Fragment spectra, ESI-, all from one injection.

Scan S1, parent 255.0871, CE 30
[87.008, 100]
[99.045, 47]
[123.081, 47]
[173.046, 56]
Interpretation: Composition C12H15O6-; not identified further. Elutes at 6.1 min.
Fragment ions: 173.046 C7H9O5- loss of C5H6O | 123.081 C8H11O- loss of C4H4O5 | 99.045 C5H7O2- loss of C7H8O4 | 87.008 C3H3O3- loss of C9H12O3

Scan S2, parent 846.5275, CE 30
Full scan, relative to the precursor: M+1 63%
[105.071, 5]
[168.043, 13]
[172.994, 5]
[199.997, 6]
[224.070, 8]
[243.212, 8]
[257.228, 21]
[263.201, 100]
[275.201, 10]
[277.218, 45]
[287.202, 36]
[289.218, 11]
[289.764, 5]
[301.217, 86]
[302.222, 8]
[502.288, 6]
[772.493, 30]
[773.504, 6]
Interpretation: Fragments are those of a phosphatidylcholine. Mass fits PC 37:8, C45H74NO8P, as [M+CH3COO]-. Elutes at 6.3 min.
Fragment ions: 772.493 C44H71NO8P- loss of C3H6O2 | 301.217 C20H29O2- | 289.218 C19H29O2- | 287.202 C19H27O2- | 277.218 C18H29O2- | 275.201 C18H27O2- | 263.201 C17H27O2- | 257.228 C19H29- | 243.212 C18H27- | 224.070 C7H15NO5P- | 199.997 C3H7NO7P- | 168.043 C4H11NO4P- | 105.071 C8H9-

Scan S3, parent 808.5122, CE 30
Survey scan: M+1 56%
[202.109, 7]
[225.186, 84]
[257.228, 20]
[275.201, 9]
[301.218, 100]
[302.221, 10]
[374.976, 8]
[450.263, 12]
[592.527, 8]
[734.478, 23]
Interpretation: phosphatidylcholine; PC 14:1_20:5; C42H72NO8P; [M+CH3COO]-. Elutes at 6.2 min.
Fragment ions: 734.478 C41H69NO8P- loss of C3H6O2 | 450.263 C21H41NO7P- | 301.218 C20H29O2- | 275.201 C18H27O2- | 225.186 C14H25O2- | 202.109 C9H16NO4-

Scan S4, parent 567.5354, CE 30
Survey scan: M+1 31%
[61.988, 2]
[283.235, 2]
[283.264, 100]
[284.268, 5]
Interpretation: Composition C36H71O4-; not identified further. Elutes at 6.2 min.
Fragment ions: 283.264 C18H35O2-

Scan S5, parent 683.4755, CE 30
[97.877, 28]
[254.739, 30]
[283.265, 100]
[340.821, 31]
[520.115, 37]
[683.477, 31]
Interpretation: Not annotated. Elutes at 6.3 min.

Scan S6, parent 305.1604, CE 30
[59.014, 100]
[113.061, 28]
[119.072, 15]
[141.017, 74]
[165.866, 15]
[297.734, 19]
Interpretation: Composition C14H25O7-; not identified further. This ion alone may not settle the call. Elutes at 5.6 min.
Fragment ions: 119.072 C5H11O3- loss of C9H14O4 | 113.061 C6H9O2- loss of C8H16O5 | 59.014 C2H3O2-

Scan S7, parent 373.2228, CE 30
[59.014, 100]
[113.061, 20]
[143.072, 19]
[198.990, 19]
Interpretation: Composition C19H33O7-; not identified further. Elutes at 5.3 min.
Fragment ions: 143.072 C7H11O3- | 113.061 C6H9O2- | 59.014 C2H3O2-

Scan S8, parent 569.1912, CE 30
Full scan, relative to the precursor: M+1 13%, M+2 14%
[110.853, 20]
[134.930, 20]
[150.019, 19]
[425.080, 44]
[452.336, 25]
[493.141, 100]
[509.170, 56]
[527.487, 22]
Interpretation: No annotation. Elutes at 5.4 min.

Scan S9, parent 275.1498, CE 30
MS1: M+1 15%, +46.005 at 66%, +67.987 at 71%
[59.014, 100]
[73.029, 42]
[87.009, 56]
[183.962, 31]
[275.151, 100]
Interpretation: Composition C13H23O6-; not identified further. Elutes at 6.2 min.
Fragment ions: 275.151 C13H23O6- (precursor) | 87.009 C3H3O3- loss of C10H20O3 | 73.029 C3H5O2- | 59.014 C2H3O2-

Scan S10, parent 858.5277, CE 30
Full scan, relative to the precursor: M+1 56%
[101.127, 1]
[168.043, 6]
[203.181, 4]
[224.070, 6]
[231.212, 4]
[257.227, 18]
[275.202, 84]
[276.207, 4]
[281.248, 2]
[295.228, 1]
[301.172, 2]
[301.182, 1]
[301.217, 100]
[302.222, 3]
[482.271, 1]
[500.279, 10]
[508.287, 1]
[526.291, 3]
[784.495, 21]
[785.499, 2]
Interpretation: Head-group and chain ions give phosphatidylcholine: PC 18:4_20:5, C46H74NO8P, [M+CH3COO]-. Elutes at 6.2 min.
Fragment ions: 500.279 C25H43NO7P- | 301.217 C20H29O2- | 275.202 C18H27O2- | 257.227 C19H29- | 231.212 C17H27- | 224.070 C7H15NO5P- | 168.043 C4H11NO4P-

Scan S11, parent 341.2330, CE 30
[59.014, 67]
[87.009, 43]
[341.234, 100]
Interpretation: Composition C19H33O5-; not identified further. Elutes at 5.5 min.
Fragment ions: 341.234 C19H33O5- (precursor) | 87.009 C3H3O3- | 59.014 C2H3O2-

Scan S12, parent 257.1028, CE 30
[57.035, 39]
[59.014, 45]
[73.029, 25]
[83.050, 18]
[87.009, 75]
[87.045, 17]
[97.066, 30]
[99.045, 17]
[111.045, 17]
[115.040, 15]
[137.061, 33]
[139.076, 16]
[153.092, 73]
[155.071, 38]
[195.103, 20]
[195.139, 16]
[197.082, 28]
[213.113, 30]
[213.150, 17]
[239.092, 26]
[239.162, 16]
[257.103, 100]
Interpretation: Composition C12H17O6-; not identified further. Elutes at 6.2 min.
Fragment ions: 257.103 C12H17O6- (precursor) | 239.092 C12H15O5- loss of H2O | 213.113 C11H17O4- loss of CO2 | 197.082 C10H13O4- loss of C2H4O2 | 195.103 C11H15O3- loss of CH2O3 | 155.071 C8H11O3- loss of C4H6O3 | 153.092 C9H13O2- loss of C3H4O4 | 139.076 C8H11O2- loss of C4H6O4 | 137.061 C8H9O2- loss of C4H8O4 | 115.040 C5H7O3- loss of C7H10O3 | 111.045 C6H7O2- loss of C6H10O4 | 99.045 C5H7O2- loss of C7H10O4 | 97.066 C6H9O- loss of C6H8O5 | 87.045 C4H7O2- loss of C8H10O4 | 87.009 C3H3O3- loss of C9H14O3 | 83.050 C5H7O- loss of C7H10O5 | 73.029 C3H5O2- loss of C9H12O4 | 59.014 C2H3O2- loss of C10H14O4 | 57.035 C3H5O-

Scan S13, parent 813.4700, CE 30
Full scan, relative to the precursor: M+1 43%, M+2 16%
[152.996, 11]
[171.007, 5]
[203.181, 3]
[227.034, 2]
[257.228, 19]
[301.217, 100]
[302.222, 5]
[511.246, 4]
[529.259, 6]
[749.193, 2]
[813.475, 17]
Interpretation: [M-H]- of PG 20:5_20:5, C46H71O10P (rule-based lipid annotation). Elutes at 5.6 min.
Fragment ions: 813.475 C46H70O10P- (precursor) | 301.217 C20H29O2- | 257.228 C19H29- | 171.007 C3H8O6P- | 152.996 C3H6O5P-

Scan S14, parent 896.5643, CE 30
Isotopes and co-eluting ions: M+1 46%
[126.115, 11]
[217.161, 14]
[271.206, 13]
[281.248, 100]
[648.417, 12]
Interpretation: Unknown. Elutes at 6.2 min.

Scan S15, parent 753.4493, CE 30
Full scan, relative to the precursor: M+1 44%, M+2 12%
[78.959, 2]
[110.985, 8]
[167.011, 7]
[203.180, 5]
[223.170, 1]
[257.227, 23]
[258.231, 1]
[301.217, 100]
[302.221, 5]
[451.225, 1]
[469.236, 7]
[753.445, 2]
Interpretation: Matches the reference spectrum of *OCC(COP(=O)(O)OC)O* with * = 2 chains, 40:10 in total: C44H67O8P, ion [M-H]-. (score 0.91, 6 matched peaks). Elutes at 6.0 min.
Fragment ions: 753.445 C44H66O8P- (precursor) | 469.236 C24H38O7P- | 301.217 C20H29O2- | 257.227 C19H29- | 203.180 C15H23- | 167.011 C4H8O5P-

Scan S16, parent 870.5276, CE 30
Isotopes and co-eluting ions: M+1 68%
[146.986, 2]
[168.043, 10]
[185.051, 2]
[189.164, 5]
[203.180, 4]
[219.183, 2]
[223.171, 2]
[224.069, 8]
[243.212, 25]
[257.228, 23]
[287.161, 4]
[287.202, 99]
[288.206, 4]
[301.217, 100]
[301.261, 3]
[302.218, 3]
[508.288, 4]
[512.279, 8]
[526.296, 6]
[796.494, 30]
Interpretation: phosphatidylcholine; PC 19:5_20:5; C47H74NO8P; [M+CH3COO]-. Elutes at 6.0 min.
Fragment ions: 796.494 C46H71NO8P- loss of C3H6O2 | 512.279 C26H43NO7P- | 301.217 C20H29O2- | 287.202 C19H27O2- | 257.228 C19H29- | 243.212 C18H27- | 224.069 C7H15NO5P- | 189.164 C14H21- | 168.043 C4H11NO4P-

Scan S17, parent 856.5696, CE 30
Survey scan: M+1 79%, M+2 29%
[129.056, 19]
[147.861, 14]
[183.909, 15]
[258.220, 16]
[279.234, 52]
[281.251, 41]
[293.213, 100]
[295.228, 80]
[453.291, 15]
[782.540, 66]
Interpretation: Lipid PC 36:4;O (C44H80NO9P, [M+CH3COO]-); chains and positions are not fixed. Elutes at 6.2 min.
Fragment ions: 295.228 C18H31O3- | 293.213 C18H29O3- | 129.056 C6H9O3-

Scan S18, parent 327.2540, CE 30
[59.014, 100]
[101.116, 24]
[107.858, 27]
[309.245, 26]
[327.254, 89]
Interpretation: Composition C19H35O4-; not identified further. Elutes at 5.6 min.
Fragment ions: 327.254 C19H35O4- (precursor) | 59.014 C2H3O2-

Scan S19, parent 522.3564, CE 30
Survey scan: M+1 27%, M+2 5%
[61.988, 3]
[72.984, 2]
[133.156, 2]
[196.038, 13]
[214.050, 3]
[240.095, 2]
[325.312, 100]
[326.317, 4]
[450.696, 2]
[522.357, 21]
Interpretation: Lipid: LPE 21:0 (C26H54NO7P, [M-H]-). Elutes at 5.7 min.
Fragment ions: 522.357 C26H53NO7P- (precursor) | 325.312 C21H41O2- loss of C5H12NO5P | 196.038 C5H11NO5P-

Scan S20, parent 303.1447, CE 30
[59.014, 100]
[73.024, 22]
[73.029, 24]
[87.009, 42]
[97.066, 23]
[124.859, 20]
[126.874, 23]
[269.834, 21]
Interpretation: Composition C14H23O7-; not identified further. Elutes at 6.3 min.
Fragment ions: 97.066 C6H9O- | 87.009 C3H3O3- | 73.029 C3H5O2- | 59.014 C2H3O2-

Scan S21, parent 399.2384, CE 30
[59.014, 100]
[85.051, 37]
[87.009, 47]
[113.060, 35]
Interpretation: Composition C21H35O7-; not identified further. Elutes at 6.1 min.
Fragment ions: 87.009 C3H3O3- | 59.014 C2H3O2-

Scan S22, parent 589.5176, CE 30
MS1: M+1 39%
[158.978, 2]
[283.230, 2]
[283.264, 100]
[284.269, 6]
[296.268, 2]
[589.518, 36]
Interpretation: Composition C36H70NaO4-; not identified further. This ion alone may not settle the call. Elutes at 6.3 min.
Fragment ions: 589.518 C36H70NaO4- (precursor) | 283.264 C18H35O2-

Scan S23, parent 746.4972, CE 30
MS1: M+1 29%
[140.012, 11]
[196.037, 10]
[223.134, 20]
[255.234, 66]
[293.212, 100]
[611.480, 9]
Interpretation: Lipid PE 34:2;O2 (C39H74NO10P, [M-H]-); chains and positions are not fixed. Elutes at 6.2 min.
Fragment ions: 611.480 C36H68O5P- loss of C3H5NO5 | 293.212 C18H29O3- | 255.234 C16H31O2- | 223.134 C13H19O3- | 140.012 C2H7NO4P-

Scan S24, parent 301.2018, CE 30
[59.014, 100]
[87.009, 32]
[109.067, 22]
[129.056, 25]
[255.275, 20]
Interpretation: Composition C16H29O5-; not identified further. Elutes at 6.0 min.
Fragment ions: 129.056 C6H9O3- loss of C10H20O2 | 87.009 C3H3O3- | 59.014 C2H3O2-

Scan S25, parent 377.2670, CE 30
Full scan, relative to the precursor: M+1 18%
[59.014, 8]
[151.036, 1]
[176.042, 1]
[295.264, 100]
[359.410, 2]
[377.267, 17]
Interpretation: Composition C21H38NaO4-; not identified further. This ion alone may not settle the call. Elutes at 5.8 min.
Fragment ions: 377.267 C21H38NaO4- (precursor) | 295.264 C19H35O2- loss of C2H3NaO2 | 59.014 C2H3O2-

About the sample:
MS platform: Thermo Orbitrap ID-X Tribrid
Preparation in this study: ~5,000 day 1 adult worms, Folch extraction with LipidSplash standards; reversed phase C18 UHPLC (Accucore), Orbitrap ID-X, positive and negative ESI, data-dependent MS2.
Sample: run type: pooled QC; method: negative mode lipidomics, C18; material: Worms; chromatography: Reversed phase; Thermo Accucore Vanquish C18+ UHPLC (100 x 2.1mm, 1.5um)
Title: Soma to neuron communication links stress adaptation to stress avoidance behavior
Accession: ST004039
